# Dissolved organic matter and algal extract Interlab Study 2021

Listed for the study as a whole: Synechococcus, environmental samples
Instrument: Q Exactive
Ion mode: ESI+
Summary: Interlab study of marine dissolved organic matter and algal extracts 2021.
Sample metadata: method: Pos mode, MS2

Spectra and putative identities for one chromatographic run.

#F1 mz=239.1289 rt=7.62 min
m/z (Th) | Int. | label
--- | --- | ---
85.0295 | 96.63 | C4H5O2+
95.0865 | 59.18 | C7H11+
97.0658 | 58.59 | C6H9O+
107.0864 | 50.68 | C8H11+
109.1021 | 42.97 | C8H13+
111.0449 | 83.59 | C6H7O2+
125.0968 | 100.00 | C8H13O+
137.0967 | 86.91 | C9H13O+
139.0759 | 42.63 | C8H11O2+
161.0968 | 45.46 | C11H13O+ (loss of C2H6O3)
179.1075 | 86.87 | C11H15O2+ (loss of C2H4O2)
221.1182 | 67.92 | C13H17O3+ (loss of H2O)
221.1535 | 38.33 | 
239.1283 | 59.72 | C13H19O4+ precursor
What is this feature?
C13H19O4+; most likely C13H18O4 as [M+H]+. No structure assigned. Confidence 0.96.

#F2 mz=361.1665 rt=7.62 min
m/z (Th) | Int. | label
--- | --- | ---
81.0710 | 39.09 | C6H9+
93.0709 | 33.45 | C7H9+
95.0865 | 54.54 | C7H11+
107.0866 | 40.92 | C8H11+
119.0865 | 35.21 | C9H11+
123.0813 | 40.99 | 
140.1078 | 40.04 | 
158.1183 | 52.29 | 
172.1341 | 35.86 | 
190.1450 | 39.55 | 
255.1387 | 35.79 | C17H19O2+
315.1610 | 52.20 | C19H23O4+ (loss of CH2O2)
343.1553 | 45.85 | C20H23O5+ (loss of H2O)
361.1673 | 100.00 | C20H25O6+ precursor
Identity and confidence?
C20H25O6+; most likely C20H24O6 as [M+H]+. No structure assigned. Confidence 0.95.

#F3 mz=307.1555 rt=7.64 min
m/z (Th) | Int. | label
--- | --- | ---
81.0710 | 41.09 | C6H9+
95.0865 | 39.99 | C7H11+
101.0607 | 47.27 | C5H9O2+
107.0864 | 50.54 | C8H11+
119.0864 | 44.21 | C9H11+
123.0814 | 42.26 | 
145.1017 | 48.29 | C11H13+
149.0968 | 39.18 | C10H13O+
159.1177 | 43.48 | C12H15+
247.1336 | 42.63 | C15H19O3+ (loss of C2H4O2)
261.1501 | 51.27 | C16H21O3+ (loss of CH2O2)
289.1450 | 47.44 | C17H21O4+ (loss of H2O)
289.1815 | 43.58 | 
307.1556 | 100.00 | C17H23O5+ precursor
What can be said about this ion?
C17H23O5+; most likely C17H22O5 as [M+H]+. No structure assigned. Confidence 0.78.

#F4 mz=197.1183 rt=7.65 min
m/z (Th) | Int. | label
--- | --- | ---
91.0552 | 31.25 | C7H7+
93.0709 | 22.25 | C7H9+
95.0865 | 28.42 | C7H11+
109.1021 | 23.66 | C8H13+ (loss of C3H4O3)
119.0863 | 100.00 | C9H11+ (loss of C2H6O3)
123.0812 | 28.34 | 
133.1018 | 18.16 | 
137.0604 | 18.54 | C8H9O2+ (loss of C3H8O)
137.0967 | 85.40 | C9H13O+ (loss of C2H4O2)
147.0811 | 19.14 | C10H11O+ (loss of CH6O2)
151.1124 | 17.59 | C10H15O+ (loss of CH2O2)
165.0917 | 31.93 | C10H13O2+ (loss of CH4O)
179.1074 | 38.70 | C11H15O2+ (loss of H2O)
197.1174 | 50.98 | C11H17O3+ precursor
Annotation?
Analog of Methyl jasmonate (CCC=CCC1C(=O)CCC1CC(=O)OC); mass difference -28.0313, -C2H4. Ion C11H17O3+, neutral C11H16O3. Treat the relationship as a lead only.

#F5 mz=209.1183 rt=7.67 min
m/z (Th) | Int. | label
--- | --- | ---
93.0708 | 23.72 | C7H9+
95.0865 | 19.98 | C7H11+
107.0864 | 30.30 | C8H11+
109.0657 | 100.00 | C7H9O+
109.1020 | 30.08 | C8H13+
121.1020 | 31.84 | 
123.0812 | 30.93 | 
135.0811 | 36.99 | 
135.1175 | 20.96 | C10H15+ (loss of C2H2O3)
149.0969 | 33.96 | C10H13O+ (loss of C2H4O2)
163.1124 | 32.15 | C11H15O+ (loss of CH2O2)
191.1074 | 24.96 | C12H15O2+ (loss of H2O)
191.1437 | 39.28 | 
209.1178 | 38.23 | C12H17O3+ precursor
Best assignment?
Ion formula C12H17O3+; adduct and structure open. Confidence 0.99.

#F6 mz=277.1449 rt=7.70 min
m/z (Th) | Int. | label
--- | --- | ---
93.0710 | 40.50 | C7H9+
95.0865 | 38.26 | C7H11+
105.0709 | 36.74 | C8H9+
107.0864 | 38.21 | C8H11+
109.0658 | 33.40 | C7H9O+
119.0863 | 36.62 | C9H11+
123.0813 | 36.04 | 
133.1019 | 35.11 | 
159.1175 | 36.72 | C12H15+
171.1175 | 42.63 | C13H15+
217.1230 | 64.06 | C14H17O2+ (loss of C2H4O2)
231.1389 | 58.40 | C15H19O2+ (loss of CH2O2)
259.1346 | 58.69 | C16H19O3+ (loss of H2O)
277.1458 | 100.00 | C16H21O4+ precursor
Best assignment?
Ion formula C16H21O4+; adduct and structure open. Confidence 1.00.

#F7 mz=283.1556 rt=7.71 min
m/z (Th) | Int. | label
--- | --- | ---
107.0864 | 79.39 | C8H11+
109.1021 | 39.79 | C8H13+
111.0814 | 39.65 | C7H11O+
113.0607 | 77.05 | C6H9O2+
121.1020 | 43.12 | 
123.0812 | 53.12 | 
125.0968 | 43.99 | C8H13O+
177.1283 | 45.97 | C12H17O+
181.0870 | 100.00 | C10H13O3+
181.1228 | 45.78 | C11H17O2+
205.1231 | 48.54 | C13H17O2+ (loss of C2H6O3)
223.1322 | 85.50 | 
225.1123 | 44.68 | 
265.1450 | 67.72 | C15H21O4+ (loss of H2O)
What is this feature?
C15H23O5+; most likely C15H22O5 as [M+H]+. No structure assigned. Confidence 0.92.

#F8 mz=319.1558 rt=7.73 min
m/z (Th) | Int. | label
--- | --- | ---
91.0553 | 42.31 | C7H7+
157.1021 | 30.40 | C12H13+
171.1174 | 28.22 | C13H15+
185.1335 | 26.51 | C14H17+
199.1127 | 31.05 | C14H15O+
213.1284 | 38.18 | C15H17O+
227.1436 | 27.25 | C16H19O+ (loss of C2H4O4)
231.1388 | 29.83 | C15H19O2+ (loss of C3H4O3)
255.1393 | 29.61 | C17H19O2+ (loss of CH2O2 + H2O)
259.1352 | 34.74 | C16H19O3+ (loss of C2H4O2)
273.1500 | 45.17 | C17H21O3+ (loss of CH2O2)
301.1451 | 52.00 | C18H21O4+ (loss of H2O)
301.1816 | 31.96 | 
319.1558 | 100.00 | C18H23O5+ precursor
Annotation?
Ion formula C18H23O5+; adduct and structure open. Confidence 1.00.

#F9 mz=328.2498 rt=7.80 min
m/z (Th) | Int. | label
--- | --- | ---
69.0710 | 8.86 | 
81.0709 | 15.91 | 
95.0865 | 27.25 | 
98.0609 | 7.50 | 
98.0974 | 15.38 | 
99.0814 | 9.50 | 
123.0812 | 22.38 | 
140.1075 | 51.46 | C8H14NO+
141.0916 | 29.00 | 
158.1182 | 100.00 | C8H16NO2+
159.1216 | 6.92 | 
176.1289 | 52.20 | C8H18NO3+
311.2228 | 7.42 | 
328.2508 | 85.94 | C18H34NO4+ precursor
Best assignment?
C18H33NO4, [M+H]+: CC(C)CC1NC(=O)CCCCCCCC(C)OC(=O)CC1O or an isomer (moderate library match).

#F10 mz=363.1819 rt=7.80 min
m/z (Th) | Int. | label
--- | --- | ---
81.0710 | 52.64 | C6H9+
93.0709 | 45.07 | C7H9+
95.0865 | 64.40 | C7H11+
107.0864 | 50.10 | C8H11+
109.1022 | 47.29 | C8H13+
119.0863 | 46.75 | C9H11+
121.1019 | 44.46 | 
133.1019 | 45.19 | 
285.1499 | 42.07 | C18H21O3+ (loss of C2H6O3)
299.1658 | 62.30 | C19H23O3+ (loss of CH2O2 + H2O)
317.1765 | 45.34 | C19H25O4+ (loss of CH2O2)
327.1600 | 50.10 | C20H23O4+ (loss of 2 H2O)
345.1715 | 72.56 | C20H25O5+ (loss of H2O)
363.1826 | 100.00 | C20H27O6+ precursor
Identity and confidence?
C20H27O6+; most likely C20H26O6 as [M+H]+. No structure assigned. Confidence 0.87.

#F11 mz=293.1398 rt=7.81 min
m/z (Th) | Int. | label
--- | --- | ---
95.0865 | 63.23 | C7H11+
107.0865 | 55.86 | C8H11+
121.1020 | 52.20 | 
123.0811 | 55.08 | 
126.0227 | 56.35 | 
145.1018 | 53.22 | C11H13+
159.1176 | 50.15 | C12H15+
173.0968 | 43.46 | C12H13O+
187.1127 | 46.31 | C13H15O+
233.1175 | 49.19 | C14H17O3+ (loss of C2H4O2)
247.1331 | 48.27 | C15H19O3+ (loss of CH2O2)
275.1299 | 49.37 | C16H19O4+ (loss of H2O)
275.1659 | 48.51 | 
293.1404 | 100.00 | C16H21O5+ precursor
Which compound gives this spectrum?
Ion formula C16H21O5+; adduct and structure open. Confidence 1.00.

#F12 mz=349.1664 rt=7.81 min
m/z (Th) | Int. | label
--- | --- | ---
81.0710 | 41.77 | C6H9+
95.0865 | 38.79 | C7H11+
107.0864 | 44.56 | C8H11+
119.0862 | 42.55 | C9H11+
123.0812 | 36.96 | 
145.1017 | 40.16 | C11H13+
243.1389 | 45.92 | C16H19O2+
257.1561 | 36.45 | C17H21O2+ (loss of C2H4O4)
271.1351 | 39.62 | C17H19O3+ (loss of C2H6O3)
285.1513 | 38.31 | C18H21O3+ (loss of CH2O2 + H2O)
303.1616 | 47.51 | C18H23O4+ (loss of CH2O2)
331.1565 | 64.45 | C19H23O5+ (loss of H2O)
331.1934 | 41.41 | 
349.1665 | 100.00 | C19H25O6+ precursor
Annotation?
C19H25O6+; most likely C19H24O6 as [M+H]+. No structure assigned. Confidence 0.83.
Structure candidates for C19H24O6 [M+H]+, most likely first: Abybetaomicin H, CC1CC(C)C(=O)C2=C3OC4C(C)CC3(OC2=O)C(CCC1=O)C4O 0.19; Abybetaomicin D, CC1CC(C)C(O)=C2C(=O)OC34CC(C)C5OC23C(CC4C5O)C1=O 0.08; Eremantholide A, CC1=CC2OC(=O)C3(C)C2C(CC2(C)OC1=CC2=O)OC3(O)C(C)C 0.07; Eurycomalactone, CC1=CC(=O)C(O)C2(C)C1CC(=O)C1(C)C3C(=O)OC(C3C)C(O)C12 0.05; something else 0.61

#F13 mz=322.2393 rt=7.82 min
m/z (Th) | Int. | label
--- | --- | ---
69.0710 | 5.61 | C5H9+
81.0709 | 2.01 | C6H9+
101.0606 | 2.82 | C5H9O2+
107.0863 | 2.04 | C8H11+
109.0657 | 2.37 | C7H9O+
119.0862 | 2.10 | C9H11+
123.0811 | 2.44 | 
133.1016 | 1.90 | 
217.1236 | 1.92 | 
235.1332 | 2.07 | C14H19O3+ (loss of C5H13N)
254.2128 | 2.40 | C15H28NO2+ (loss of C4H4O)
290.2124 | 19.42 | C18H28NO2+ (loss of CH4O)
291.2160 | 2.90 | 
322.2391 | 100.00 | C19H32NO3+ precursor
Best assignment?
Ion formula C19H32NO3+; adduct and structure open. Confidence 0.99.

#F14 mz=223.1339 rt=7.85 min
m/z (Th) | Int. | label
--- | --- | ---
83.0866 | 52.47 | C6H11+
93.0709 | 88.22 | C7H9+
97.1021 | 49.79 | C7H13+
107.0864 | 58.07 | C8H11+
121.0655 | 66.49 | C8H9O+
121.1019 | 44.92 | 
139.0759 | 45.16 | C8H11O2+ (loss of C5H8O)
163.0759 | 44.21 | C10H11O2+ (loss of C3H8O)
163.1124 | 67.54 | C11H15O+ (loss of C2H4O2)
165.0555 | 78.75 | C9H9O3+ (loss of C4H10)
177.1279 | 48.76 | C12H17O+ (loss of CH2O2)
204.1755 | 75.70 | 
205.1230 | 66.96 | C13H17O2+ (loss of H2O)
223.1337 | 100.00 | C13H19O3+ precursor
What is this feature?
Ion formula C13H19O3+; adduct and structure open. Confidence 1.00.

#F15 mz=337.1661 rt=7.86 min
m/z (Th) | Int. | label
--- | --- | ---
81.0710 | 52.10 | C6H9+
95.0865 | 60.55 | C7H11+
107.0865 | 66.50 | C8H11+
109.0658 | 53.61 | C7H9O+
119.0864 | 54.10 | C9H11+
121.1018 | 55.62 | 
123.0811 | 61.67 | 
133.1016 | 49.78 | 
151.0760 | 54.00 | C9H11O2+
213.1284 | 49.66 | C15H17O+
231.1384 | 54.20 | C15H19O2+
259.1344 | 62.35 | C16H19O3+ (loss of C2H6O3)
319.1553 | 77.44 | C18H23O5+ (loss of H2O)
337.1659 | 100.00 | C18H25O6+ precursor
Identity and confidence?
Ion formula C18H25O6+; adduct and structure open. Confidence 0.94.

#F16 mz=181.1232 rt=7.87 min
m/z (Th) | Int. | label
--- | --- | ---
79.0553 | 21.83 | C6H7+
83.0502 | 20.73 | C5H7O+ (loss of C6H10O)
93.0709 | 38.21 | C7H9+ (loss of C4H8O2)
107.0864 | 44.14 | C8H11+ (loss of C3H6O2)
109.0657 | 90.38 | C7H9O+ (loss of C4H8O)
111.0813 | 21.00 | C7H11O+ (loss of C4H6O)
121.0656 | 21.15 | C8H9O+ (loss of C3H8O)
121.1019 | 92.33 | 
123.0812 | 57.08 | 
135.0811 | 21.28 | 
135.1175 | 33.03 | C10H15+ (loss of CH2O2)
145.1018 | 21.19 | C11H13+ (loss of 2 H2O)
163.1124 | 66.36 | C11H15O+ (loss of H2O)
181.1245 | 100.00 | C11H17O2+ precursor
Identity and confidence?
Ion formula C11H17O2+; adduct and structure open. Confidence 1.00.

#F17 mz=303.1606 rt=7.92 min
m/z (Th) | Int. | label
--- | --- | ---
81.0709 | 20.20 | C6H9+
119.0863 | 21.35 | C9H11+
121.1022 | 20.10 | 
133.1020 | 21.18 | 
157.1019 | 23.93 | C12H13+
159.1176 | 19.29 | C12H15+
197.1335 | 20.09 | C15H17+
215.1078 | 21.34 | C14H15O2+ (loss of C4H8O2)
215.1432 | 19.18 | 
229.1345 | 28.25 | 
243.1389 | 35.67 | C16H19O2+ (loss of C2H4O2)
257.1553 | 48.90 | C17H21O2+ (loss of CH2O2)
285.1504 | 40.84 | C18H21O3+ (loss of H2O)
303.1624 | 100.00 | C18H23O4+ precursor
Which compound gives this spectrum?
Ion formula C18H23O4+; adduct and structure open. Confidence 0.98.

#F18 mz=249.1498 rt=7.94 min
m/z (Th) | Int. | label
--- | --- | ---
105.0707 | 19.24 | C8H9+
109.1021 | 17.81 | C8H13+
119.0864 | 22.25 | C9H11+
133.1020 | 21.45 | 
147.0811 | 19.49 | C10H11O+
161.0969 | 20.21 | C11H13O+ (loss of C4H8O2)
175.1127 | 19.63 | C12H15O+ (loss of C3H6O2)
189.0921 | 29.37 | C12H13O2+ (loss of C3H8O)
189.1283 | 34.72 | C13H17O+ (loss of C2H4O2)
203.1443 | 20.61 | C14H19O+ (loss of CH2O2)
207.1389 | 21.37 | C13H19O2+ (loss of C2H2O)
218.0821 | 16.98 | 
231.1388 | 31.62 | C15H19O2+ (loss of H2O)
249.1506 | 100.00 | C15H21O3+ precursor
Which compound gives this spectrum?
Ion formula C15H21O3+; adduct and structure open. Confidence 1.00.

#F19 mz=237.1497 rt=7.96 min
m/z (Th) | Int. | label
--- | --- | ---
93.0709 | 13.39 | C7H9+
95.0864 | 14.20 | C7H11+
107.0864 | 18.24 | C8H11+
121.1020 | 18.01 | 
135.0811 | 17.83 | 
149.0968 | 15.73 | C10H13O+ (loss of C4H8O2)
159.1176 | 25.81 | C12H15+ (loss of C2H6O3)
163.0762 | 15.64 | C10H11O2+ (loss of C4H10O)
177.0919 | 23.33 | C11H13O2+ (loss of C3H8O)
177.1280 | 20.41 | C12H17O+ (loss of C2H4O2)
179.1075 | 13.55 | C11H15O2+ (loss of C3H6O)
181.0869 | 14.07 | C10H13O3+ (loss of C4H8)
219.1386 | 21.84 | C14H19O2+ (loss of H2O)
237.1487 | 100.00 | C14H21O3+ precursor
What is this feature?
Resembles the [M+H-H2O]+ spectrum of Walleminone (C=C1CC(O)C(O)C(C)C(=O)CC2C1CC2(C)C, m/z 235.1693); the precursor differs by +O -CH2. That gives C14H21O3+. The scaffold is a hypothesis.

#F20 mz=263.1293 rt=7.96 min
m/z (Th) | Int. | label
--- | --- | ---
107.0865 | 24.61 | C8H11+
109.0658 | 22.25 | C7H9O+
119.0865 | 26.22 | C9H11+
133.1020 | 24.82 | 
159.1177 | 23.17 | C12H15+
161.0966 | 26.71 | C11H13O+
175.1125 | 32.50 | C12H15O+ (loss of C3H4O3)
189.0918 | 22.78 | C12H13O2+ (loss of C3H6O2)
189.1284 | 21.97 | C13H17O+ (loss of C2H2O3)
203.1075 | 45.14 | C13H15O2+ (loss of C2H4O2)
217.1235 | 35.74 | C14H17O2+ (loss of CH2O2)
245.1179 | 33.30 | C15H17O3+ (loss of H2O)
245.1542 | 31.13 | 
263.1294 | 100.00 | C15H19O4+ precursor
Which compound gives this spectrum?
Ion formula C15H19O4+; adduct and structure open. Confidence 1.00.

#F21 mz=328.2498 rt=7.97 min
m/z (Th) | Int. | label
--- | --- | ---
57.0711 | 19.54 | C4H9+
69.0710 | 25.63 | C5H9+
81.0710 | 36.40 | C6H9+
83.0866 | 19.53 | C6H11+
95.0866 | 47.68 | C7H11+
109.1020 | 18.91 | C8H13+
121.1019 | 18.14 | 
123.0813 | 28.42 | 
135.1176 | 17.00 | C10H15+
140.1076 | 50.63 | C8H14NO+
141.0916 | 29.86 | C8H13O2+
158.1184 | 100.00 | C8H16NO2+
176.1290 | 50.15 | C8H18NO3+
328.2519 | 85.25 | C18H34NO4+ precursor
What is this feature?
Ion formula C18H34NO4+; adduct and structure open. Confidence 1.00.

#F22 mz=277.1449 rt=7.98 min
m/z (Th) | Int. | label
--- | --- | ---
107.0864 | 33.15 | C8H11+
119.0864 | 27.15 | C9H11+
121.1021 | 28.54 | 
123.0814 | 28.59 | 
133.1019 | 29.20 | 
161.0970 | 28.71 | C11H13O+
171.1175 | 27.88 | C13H15+
189.1281 | 31.03 | C13H17O+ (loss of C3H4O3)
203.1075 | 33.47 | C13H15O2+ (loss of C3H6O2)
217.0869 | 32.45 | C13H13O3+ (loss of C3H8O)
217.1230 | 42.75 | C14H17O2+ (loss of C2H4O2)
231.1388 | 44.43 | C15H19O2+ (loss of CH2O2)
259.1339 | 57.37 | C16H19O3+ (loss of H2O)
277.1454 | 100.00 | C16H21O4+ precursor
Annotation?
Ion formula C16H21O4+; adduct and structure open. Confidence 1.00.

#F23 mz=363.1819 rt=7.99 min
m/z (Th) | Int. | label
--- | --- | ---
69.0711 | 54.15 | C5H9+
81.0710 | 72.22 | C6H9+
93.0709 | 49.37 | C7H9+
95.0865 | 77.78 | C7H11+
107.0864 | 49.46 | C8H11+
109.0655 | 41.70 | C7H9O+
109.1021 | 55.86 | C8H13+
119.0863 | 44.43 | C9H11+
133.1018 | 47.27 | 
257.1547 | 39.72 | C17H21O2+
299.1658 | 55.62 | C19H23O3+ (loss of CH2O2 + H2O)
317.1765 | 49.98 | C19H25O4+ (loss of CH2O2)
345.1715 | 71.68 | C20H25O5+ (loss of H2O)
363.1816 | 100.00 | C20H27O6+ precursor
Which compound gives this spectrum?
C20H27O6+; most likely C20H26O6 as [M+H]+. No structure assigned. Confidence 0.83.

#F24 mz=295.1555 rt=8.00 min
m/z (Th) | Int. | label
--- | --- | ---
81.0710 | 47.09 | C6H9+
93.0709 | 40.77 | C7H9+
95.0865 | 61.43 | C7H11+
107.0865 | 49.32 | C8H11+
109.0657 | 42.63 | C7H9O+
109.1021 | 68.51 | C8H13+
119.0864 | 49.66 | C9H11+
121.1020 | 41.70 | 
123.0812 | 56.64 | 
126.0227 | 38.89 | 
133.1018 | 43.51 | 
217.1231 | 53.52 | C14H17O2+ (loss of C2H6O3)
277.1452 | 55.03 | C16H21O4+ (loss of H2O)
295.1555 | 100.00 | C16H23O5+ precursor
What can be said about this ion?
Ion formula C16H23O5+; adduct and structure open. Another ion of the same compound would help confirm this. Confidence 0.98.

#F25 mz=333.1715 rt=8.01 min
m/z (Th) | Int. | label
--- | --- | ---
95.0865 | 29.39 | C7H11+
107.0864 | 30.27 | C8H11+
109.0658 | 28.08 | C7H9O+
109.1021 | 24.17 | C8H13+
145.1019 | 26.90 | C11H13+
157.1020 | 29.44 | C12H13+
171.1171 | 24.52 | C13H15+
227.1444 | 26.12 | C16H19O+
255.1393 | 23.16 | C17H19O2+ (loss of C2H6O3)
269.1548 | 31.08 | C18H21O2+ (loss of CH2O2 + H2O)
273.1503 | 29.52 | C17H21O3+ (loss of C2H4O2)
287.1656 | 46.34 | C18H23O3+ (loss of CH2O2)
315.1607 | 56.98 | C19H23O4+ (loss of H2O)
333.1715 | 100.00 | C19H25O5+ precursor
Identity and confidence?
Ion formula C19H25O5+; adduct and structure open. Confidence 1.00.

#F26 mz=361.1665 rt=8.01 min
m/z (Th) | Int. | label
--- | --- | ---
59.0504 | 29.03 | C3H7O+
83.0503 | 31.23 | C5H7O+
95.0864 | 36.16 | C7H11+
107.0863 | 32.25 | C8H11+
109.1020 | 29.96 | C8H13+
119.0864 | 32.79 | C9H11+
123.0814 | 30.32 | 
255.1398 | 28.98 | C17H19O2+
297.1499 | 34.52 | C19H21O3+ (loss of CH2O2 + H2O)
301.1459 | 32.91 | C18H21O4+ (loss of C2H4O2)
315.1610 | 35.79 | C19H23O4+ (loss of CH2O2)
343.1557 | 48.36 | C20H23O5+ (loss of H2O)
343.1929 | 30.37 | 
361.1657 | 100.00 | C20H25O6+ precursor
Best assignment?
Ion formula C20H25O6+; adduct and structure open. Confidence 0.99.

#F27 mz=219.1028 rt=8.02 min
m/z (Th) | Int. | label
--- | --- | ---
119.0864 | 10.05 | C9H11+
131.0864 | 16.92 | C10H11+ (loss of C3H4O3)
142.0785 | 34.38 | C11H10+•
145.1020 | 17.57 | C11H13+ (loss of C2H2O3)
157.1020 | 100.00 | C12H13+ (loss of CH2O3)
158.1055 | 8.89 | 
159.0813 | 11.79 | C11H11O+ (loss of C2H4O2)
159.1177 | 15.43 | 
173.0970 | 31.54 | C12H13O+ (loss of CH2O2)
173.1335 | 11.10 | 
175.1126 | 71.92 | C12H15O+ (loss of CO2)
183.0811 | 8.64 | C13H11O+ (loss of 2 H2O)
201.0919 | 82.03 | C13H13O2+ (loss of H2O)
219.1022 | 72.31 | C13H15O3+ precursor
Which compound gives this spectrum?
Ion formula C13H15O3+; adduct and structure open. Confidence 1.00.

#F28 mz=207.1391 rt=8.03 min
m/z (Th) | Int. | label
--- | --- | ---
105.0709 | 31.23 | C8H9+
107.0865 | 20.62 | C8H11+
119.0864 | 39.58 | C9H11+ (loss of C4H8O2)
123.0813 | 58.35 | 
133.1020 | 28.30 | 
137.0967 | 24.35 | C9H13O+ (loss of C4H6O)
147.0811 | 22.40 | C10H11O+ (loss of C3H8O)
147.1176 | 33.50 | C11H15+ (loss of C2H4O2)
149.0968 | 26.76 | C10H13O+ (loss of C3H6O)
161.0970 | 19.62 | C11H13O+ (loss of C2H6O)
161.1333 | 60.45 | C12H17+ (loss of CH2O2)
179.1439 | 23.97 | C12H19O+ (loss of CO)
189.1284 | 35.01 | C13H17O+ (loss of H2O)
207.1386 | 100.00 | C13H19O2+ precursor
What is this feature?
Ion formula C13H19O2+; adduct and structure open. Confidence 1.00.

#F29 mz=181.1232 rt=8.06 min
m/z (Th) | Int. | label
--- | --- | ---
57.0347 | 69.63 | 
79.0554 | 29.59 | C6H7+
81.0710 | 16.31 | C6H9+
93.0709 | 31.23 | C7H9+ (loss of C4H8O2)
107.0865 | 51.56 | C8H11+ (loss of C3H6O2)
109.0657 | 42.11 | C7H9O+ (loss of C4H8O)
111.0814 | 15.66 | 
121.0657 | 16.22 | C8H9O+ (loss of C3H8O)
121.1020 | 76.56 | 
123.0813 | 23.80 | 
135.1176 | 39.67 | C10H15+ (loss of CH2O2)
145.1019 | 28.17 | C11H13+ (loss of 2 H2O)
163.1125 | 100.00 | C11H15O+ (loss of H2O)
181.1230 | 86.96 | C11H17O2+ precursor
Annotation?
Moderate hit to Dihydroactinidiolide, CC1(C)CCCC2(C)OC(=O)C=C12; C11H16O2 as [M+H]+. The formula is firmer than the structure.

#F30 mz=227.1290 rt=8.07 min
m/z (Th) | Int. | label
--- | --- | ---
81.0709 | 47.66 | C6H9+
83.0502 | 44.70 | C5H7O+
93.0709 | 52.15 | C7H9+
95.0866 | 46.48 | C7H11+
97.0657 | 39.89 | C6H9O+
107.0865 | 56.88 | C8H11+
111.0450 | 70.95 | C6H7O2+
121.1020 | 80.86 | 
123.0812 | 54.59 | 
135.1175 | 56.30 | C10H15+ (loss of C2H4O4)
153.1282 | 100.00 | C10H17O+ (loss of C2H2O3)
163.1124 | 60.79 | C11H15O+ (loss of CH2O2 + H2O)
181.1230 | 64.55 | C11H17O2+ (loss of CH2O2)
227.1280 | 57.32 | C12H19O4+ precursor
Annotation?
Ion formula C12H19O4+; adduct and structure open. Confidence 1.00.
